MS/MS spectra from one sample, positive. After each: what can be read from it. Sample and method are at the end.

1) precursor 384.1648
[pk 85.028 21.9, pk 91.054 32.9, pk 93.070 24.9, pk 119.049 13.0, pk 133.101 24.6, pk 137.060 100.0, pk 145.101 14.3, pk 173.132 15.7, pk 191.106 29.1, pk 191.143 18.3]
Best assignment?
Peaks explained: 191.106 C12H15O2+, 137.060 C8H9O2+, 133.101 C10H13+, 93.070 C7H9+, 91.054 C7H7+, 85.028 C4H5O2+. Ion C18H26NO8+, likely [M+NH4]+ of C18H22O8; structure open. (p = 0.93). Observed at 244 s.

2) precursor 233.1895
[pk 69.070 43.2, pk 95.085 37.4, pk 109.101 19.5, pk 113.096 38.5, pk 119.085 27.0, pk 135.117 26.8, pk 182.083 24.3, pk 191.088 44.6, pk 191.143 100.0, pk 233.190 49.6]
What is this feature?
Fragments: 191.143 C13H19O+, 113.096 C7H13O+, 95.085 C7H11+, 69.070 C5H9+. Composition C16H25O+; not identified further. (p = 1.00). Observed at 244 s.

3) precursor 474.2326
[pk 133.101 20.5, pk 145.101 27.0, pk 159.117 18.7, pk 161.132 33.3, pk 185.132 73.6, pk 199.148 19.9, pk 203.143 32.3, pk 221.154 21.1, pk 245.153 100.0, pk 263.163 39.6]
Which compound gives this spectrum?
Assigned ions: 263.163 C16H23O3+, 245.153 C16H21O2+, 185.132 C14H17+. Ion C22H36NO10+, likely [M+NH4]+ of C22H32O10; structure open. (p = 0.93). Observed at 245 s.

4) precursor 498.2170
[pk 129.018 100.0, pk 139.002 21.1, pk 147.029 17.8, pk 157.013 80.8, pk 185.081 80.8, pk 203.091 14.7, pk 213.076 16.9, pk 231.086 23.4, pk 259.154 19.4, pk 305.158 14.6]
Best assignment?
Ion C20H36NO13+, likely [M+NH4]+ of C20H32O13; structure open. (p = 0.99). Observed at 247 s.

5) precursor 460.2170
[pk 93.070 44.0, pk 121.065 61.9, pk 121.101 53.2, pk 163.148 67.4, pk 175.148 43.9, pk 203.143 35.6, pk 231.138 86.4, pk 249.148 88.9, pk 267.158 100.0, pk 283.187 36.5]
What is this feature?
Assigned ions: 267.158 C15H23O4+, 249.148 C15H21O3+, 231.138 C15H19O2+, 163.148 C12H19+. Ion C21H34NO10+, likely [M+NH4]+ of C21H30O10; structure open. (p = 0.99). Observed at 250 s.

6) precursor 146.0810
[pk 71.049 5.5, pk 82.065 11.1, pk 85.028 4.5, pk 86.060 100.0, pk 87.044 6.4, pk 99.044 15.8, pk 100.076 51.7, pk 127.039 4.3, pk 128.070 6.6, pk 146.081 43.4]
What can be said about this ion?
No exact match. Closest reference: a known compound, CCNC(CC(=O)O)C(=O)O ([M+H]+ 162.0761), shifted by -15.9949 (-O). (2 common, 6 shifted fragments) Ion C6H12NO3+, neutral C6H11NO3. The link is tentative. Observed at 258 s.

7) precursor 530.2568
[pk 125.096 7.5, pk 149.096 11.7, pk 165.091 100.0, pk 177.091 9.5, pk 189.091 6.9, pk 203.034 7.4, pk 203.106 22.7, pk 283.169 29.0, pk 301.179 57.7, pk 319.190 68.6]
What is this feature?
Ion C25H40NO11+, likely [M+NH4]+ of C25H36O11; structure open. (p = 0.98). Observed at 259 s.

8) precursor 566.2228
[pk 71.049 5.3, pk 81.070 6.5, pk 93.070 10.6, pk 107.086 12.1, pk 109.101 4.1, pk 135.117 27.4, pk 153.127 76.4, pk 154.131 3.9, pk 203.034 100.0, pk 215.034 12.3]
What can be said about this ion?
Ion C27H36NO12+, likely [M+NH4]+ of C27H32O12; structure open. Likely class: Fatty Acyls. (p = 1.00). Observed at 261 s.

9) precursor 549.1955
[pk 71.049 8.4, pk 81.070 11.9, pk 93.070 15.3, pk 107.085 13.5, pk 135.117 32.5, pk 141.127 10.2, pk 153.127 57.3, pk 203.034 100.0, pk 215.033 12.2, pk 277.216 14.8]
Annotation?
Ion C27H33O12+, likely [M+H]+ of C27H32O12; structure open. Likely class: Fatty Acyls. (p = 0.98). Observed at 261 s.

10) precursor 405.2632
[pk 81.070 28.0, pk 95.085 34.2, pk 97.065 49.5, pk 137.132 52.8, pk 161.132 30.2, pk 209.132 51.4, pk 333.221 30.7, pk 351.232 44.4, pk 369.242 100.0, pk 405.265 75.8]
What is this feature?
Composition C24H37O5+; not identified further. Likely class: Steroids and steroid derivatives. (p = 1.00). Observed at 269 s.

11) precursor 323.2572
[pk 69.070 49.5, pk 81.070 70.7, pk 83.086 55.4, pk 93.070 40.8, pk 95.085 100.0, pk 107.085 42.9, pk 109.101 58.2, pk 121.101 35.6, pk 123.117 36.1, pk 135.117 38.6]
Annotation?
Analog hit: FA 20:4 | [M+H]+ | delta +18.0106 | +H2O. 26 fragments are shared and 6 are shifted. Ion formula C20H35O3+. The scaffold is a hypothesis. Observed at 269 s.

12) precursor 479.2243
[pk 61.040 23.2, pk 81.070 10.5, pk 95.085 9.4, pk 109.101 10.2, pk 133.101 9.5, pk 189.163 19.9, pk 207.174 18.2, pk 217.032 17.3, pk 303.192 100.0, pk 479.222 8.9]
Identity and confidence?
Ion C23H36NaO9+, likely [M+Na]+ of C23H36O9; structure open. (p = 0.96). Observed at 278 s.

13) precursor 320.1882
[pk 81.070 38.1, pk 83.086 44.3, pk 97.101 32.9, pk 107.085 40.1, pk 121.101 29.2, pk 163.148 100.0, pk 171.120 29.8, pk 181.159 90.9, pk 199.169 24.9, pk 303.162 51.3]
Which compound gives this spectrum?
Ion C15H30NO4S+, likely [M+H]+ of C15H29NO4S; structure open. (p = 0.97). Observed at 278 s.
Chance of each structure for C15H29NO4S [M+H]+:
CCCCCCCCCC(CC(=O)O)SCC(N)C(=O)O (in silico) (0.18)
not listed (0.82)

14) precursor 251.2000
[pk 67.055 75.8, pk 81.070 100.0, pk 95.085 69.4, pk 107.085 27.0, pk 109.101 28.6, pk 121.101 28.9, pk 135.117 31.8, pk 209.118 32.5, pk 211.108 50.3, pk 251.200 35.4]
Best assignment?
Composition C16H27O2+; not identified further. Likely class: Fatty Acyls. (p = 1.00). Observed at 286 s.

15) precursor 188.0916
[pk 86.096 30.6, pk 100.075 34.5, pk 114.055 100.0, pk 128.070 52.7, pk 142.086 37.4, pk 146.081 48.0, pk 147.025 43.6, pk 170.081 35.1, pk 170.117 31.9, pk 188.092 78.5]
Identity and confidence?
Ion C8H14NO4+, likely [M+H]+ of C8H13NO4; structure open. (p = 0.79). Observed at 287 s.

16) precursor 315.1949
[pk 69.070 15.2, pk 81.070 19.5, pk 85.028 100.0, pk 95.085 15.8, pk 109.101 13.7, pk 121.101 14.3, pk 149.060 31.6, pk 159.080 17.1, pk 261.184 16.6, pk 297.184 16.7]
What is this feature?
Composition C20H27O3+; not identified further. (p = 1.00). Observed at 292 s.

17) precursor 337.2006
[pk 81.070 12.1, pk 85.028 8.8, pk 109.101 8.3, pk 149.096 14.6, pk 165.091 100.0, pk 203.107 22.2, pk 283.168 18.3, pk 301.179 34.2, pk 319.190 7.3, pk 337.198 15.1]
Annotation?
Composition C19H29O5+; not identified further. (p = 0.99). Observed at 295 s.

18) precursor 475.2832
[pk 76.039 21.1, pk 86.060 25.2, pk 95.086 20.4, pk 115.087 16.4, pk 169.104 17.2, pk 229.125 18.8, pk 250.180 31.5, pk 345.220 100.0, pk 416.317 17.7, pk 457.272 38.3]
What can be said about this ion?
Ion C23H43N2O6S+, likely [M+H]+ of C23H42N2O6S; structure open. (p = 0.83). Observed at 308 s.

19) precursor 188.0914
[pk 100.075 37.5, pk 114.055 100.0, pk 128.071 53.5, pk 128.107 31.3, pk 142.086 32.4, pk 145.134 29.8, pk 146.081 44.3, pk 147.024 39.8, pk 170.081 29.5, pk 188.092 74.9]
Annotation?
Main product ions: 146.081 C6H12NO3+, 128.071 C6H10NO2+, 114.055 C5H8NO2+, 100.075 C5H10NO+. Ion C8H14NO4+, likely [M+H]+ of C8H13NO4; structure open. (p = 0.79). Observed at 318 s.

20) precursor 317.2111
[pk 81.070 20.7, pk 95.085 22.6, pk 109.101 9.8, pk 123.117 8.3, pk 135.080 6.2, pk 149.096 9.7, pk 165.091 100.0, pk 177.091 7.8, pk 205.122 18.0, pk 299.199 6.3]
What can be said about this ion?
Composition C20H29O3+; not identified further. (p = 1.00). Observed at 323 s.

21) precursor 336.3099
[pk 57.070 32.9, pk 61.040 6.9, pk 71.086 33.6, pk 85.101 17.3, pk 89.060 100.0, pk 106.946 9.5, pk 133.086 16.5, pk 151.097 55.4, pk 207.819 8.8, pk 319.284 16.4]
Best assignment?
Triethylene Glycol Monododecyl Ether, CCCCCCCCCCCCOCCOCCOCCO or a close isomer (C18H38O4, [M+NH4]+). Likely class: Organooxygen compounds. (p = 0.95). Observed at 378 s.
Chance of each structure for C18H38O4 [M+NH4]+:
Triethylene Glycol Monododecyl Ether, CCCCCCCCCCCCOCCOCCOCCO (0.39)
2-[2-[2-(10-methylundecoxy)ethoxy]ethoxy]ethanol, CC(C)CCCCCCCCCOCCOCCOCCO (0.03)
not listed (0.58)

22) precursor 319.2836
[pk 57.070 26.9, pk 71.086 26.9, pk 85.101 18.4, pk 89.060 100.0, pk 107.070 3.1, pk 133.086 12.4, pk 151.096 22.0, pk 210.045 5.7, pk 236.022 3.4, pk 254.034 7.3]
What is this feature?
Peaks explained: 151.096 C6H15O4+, 71.086 C5H11+, 57.070 C4H9+. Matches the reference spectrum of Triethylene Glycol Monododecyl Ether. Formula C18H38O4, ion [M+H]+, structure CCCCCCCCCCCCOCCOCCOCCO. Chain isomers are possible. May be an in-source fragment of scan 21. Observed at 380 s.

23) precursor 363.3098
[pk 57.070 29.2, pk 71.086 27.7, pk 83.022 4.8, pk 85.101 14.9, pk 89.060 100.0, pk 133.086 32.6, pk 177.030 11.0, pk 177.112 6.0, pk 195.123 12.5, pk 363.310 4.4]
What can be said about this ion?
Fragment formulas: 85.101 C6H13+, 71.086 C5H11+, 57.070 C4H9+. C20H42O5, [M+H]+: 3,6,9,12-Tetraoxatetracosan-1-ol or an isomer (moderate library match). CCCCCCCCCCCCOCCOCCOCCOCCO Chain isomers are possible. Observed at 383 s.

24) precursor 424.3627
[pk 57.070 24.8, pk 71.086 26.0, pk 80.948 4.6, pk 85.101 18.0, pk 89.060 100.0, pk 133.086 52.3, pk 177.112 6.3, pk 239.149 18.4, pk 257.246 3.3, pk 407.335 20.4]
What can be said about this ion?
Laureth-5, CCCCCCCCCCCCOCCOCCOCCOCCOCCO or a close isomer (C22H46O6, [M+NH4]+). Likely class: Organooxygen compounds. (p = 0.94). Observed at 386 s.
Chance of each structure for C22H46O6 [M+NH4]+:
Laureth-5, CCCCCCCCCCCCOCCOCCOCCOCCOCCO (0.34)
CCCCCC(C)CCCCCOCCOCCOCCOCCOCCO (0.07)
CCCCCCCCC(C)CCOCCOCCOCCOCCOCCO (0.06)
CCCCCCC(C)CCCCOCCOCCOCCOCCOCCO (0.03)
not listed (0.50)

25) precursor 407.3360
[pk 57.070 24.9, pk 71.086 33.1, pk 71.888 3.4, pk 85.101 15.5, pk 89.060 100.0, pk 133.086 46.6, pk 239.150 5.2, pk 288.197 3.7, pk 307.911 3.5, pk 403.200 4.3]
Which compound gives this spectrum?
Main product ions: 239.150 C10H23O6+, 85.101 C6H13+, 71.086 C5H11+, 57.070 C4H9+. Tentative: Laureth-5 (C22H46O6, [M+H]+), CCCCCCCCCCCCOCCOCCOCCOCCOCCO, or a close isomer. Chain, branch and double-bond positions are not determined. Compound class: Organic oxygen compounds / Organooxygen compounds. Possibly an in-source product of scan 24. Observed at 386 s.

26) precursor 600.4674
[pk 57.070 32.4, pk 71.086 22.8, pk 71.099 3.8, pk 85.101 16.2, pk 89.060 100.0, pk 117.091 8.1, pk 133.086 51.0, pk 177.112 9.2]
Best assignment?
Polidocanol, C30H62O10, [M+NH4]+, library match (level 2). SMILES CCCCCCCCCCCCOCCOCCOCCOCCOCCOCCOCCOCCOCCO Chain, branch and double-bond positions are not determined. Compound class: Organic oxygen compounds / Organooxygen compounds. Observed at 392 s.

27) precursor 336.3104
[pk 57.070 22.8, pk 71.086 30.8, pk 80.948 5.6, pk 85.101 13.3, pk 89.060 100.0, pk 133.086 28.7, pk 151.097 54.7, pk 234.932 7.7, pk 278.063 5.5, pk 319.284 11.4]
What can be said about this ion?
Assigned ions: 319.284 C18H39O4+, 151.097 C6H15O4+, 85.101 C6H13+, 71.086 C5H11+, 57.070 C4H9+. Triethylene Glycol Monododecyl Ether, CCCCCCCCCCCCOCCOCCOCCO or a close isomer (C18H38O4, [M+NH4]+). (p = 0.96). Observed at 421 s.
Chance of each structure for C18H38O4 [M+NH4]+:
Triethylene Glycol Monododecyl Ether, CCCCCCCCCCCCOCCOCCOCCO (0.39)
2-[2-[2-(10-methylundecoxy)ethoxy]ethoxy]ethanol, CC(C)CCCCCCCCCOCCOCCOCCO (0.03)
not listed (0.58)

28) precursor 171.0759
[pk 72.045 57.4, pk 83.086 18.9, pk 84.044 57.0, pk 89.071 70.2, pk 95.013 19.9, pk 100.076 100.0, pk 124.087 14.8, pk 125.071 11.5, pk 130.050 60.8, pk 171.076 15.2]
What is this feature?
Composition C7H11N2O3+; not identified further. (p = 1.00). Observed at 524 s.

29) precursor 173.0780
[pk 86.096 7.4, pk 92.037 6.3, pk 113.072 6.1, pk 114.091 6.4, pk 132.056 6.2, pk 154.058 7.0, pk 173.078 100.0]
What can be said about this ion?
Unassigned. Observed at 701 s.

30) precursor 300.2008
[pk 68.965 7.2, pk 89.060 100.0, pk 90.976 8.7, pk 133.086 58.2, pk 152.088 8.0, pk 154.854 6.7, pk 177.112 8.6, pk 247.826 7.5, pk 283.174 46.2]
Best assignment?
Peaks explained: 283.174 C12H27O7+, 133.086 C6H13O3+, 89.060 C4H9O2+. Hexaethylene glycol, OCCOCCOCCOCCOCCOCCO or a close isomer (C12H26O7, [M+NH4]+). Likely class: Organooxygen compounds. (p = 0.92). Observed at 703 s.
Chance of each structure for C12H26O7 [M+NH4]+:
Hexaethylene glycol, OCCOCCOCCOCCOCCOCCO (0.46)
not listed (0.54)

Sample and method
Source: Homo sapiens
Acquired on: Q Exactive
Study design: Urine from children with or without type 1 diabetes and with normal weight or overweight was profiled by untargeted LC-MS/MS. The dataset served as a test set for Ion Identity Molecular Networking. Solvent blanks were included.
Clinical group: no diabetes, overweight
Material: urine
Method: C18 RP-UHPLC, positive mode, Q Exactive
Project: IIN - Seed Urine Data
Tags: Urine, Diabetes, Human
